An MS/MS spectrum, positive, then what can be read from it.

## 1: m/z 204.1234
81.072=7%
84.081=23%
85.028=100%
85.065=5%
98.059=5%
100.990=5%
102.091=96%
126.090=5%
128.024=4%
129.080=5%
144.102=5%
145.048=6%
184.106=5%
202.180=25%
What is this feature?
The ion is C9H18NO4+. Estimated probability 0.98. Elutes at 0.3 min.
Peak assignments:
m/z 145.048 C6H9O4+ loss of C3H9N
m/z 144.102 C7H14NO2+ loss of C2H4O2
m/z 126.090 C7H12NO+ loss of C2H6O3
m/z 102.091 C5H12NO+ loss of C4H6O3
m/z 98.059 C5H8NO+ loss of C4H10O3
m/z 85.065 C5H9O+ loss of C4H9NO3
m/z 85.028 C4H5O2+ loss of C5H13NO2
m/z 84.081 C5H10N+ loss of C4H8O4

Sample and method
Organism: Homo sapiens
Acquired on: maXis
Preparation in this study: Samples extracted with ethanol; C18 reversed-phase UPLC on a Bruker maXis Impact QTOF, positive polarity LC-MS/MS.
Material: oral cavity swab
Method: C18 RP-UPLC maXis Impact positive mode
Clinical group: healthy late preterm infant
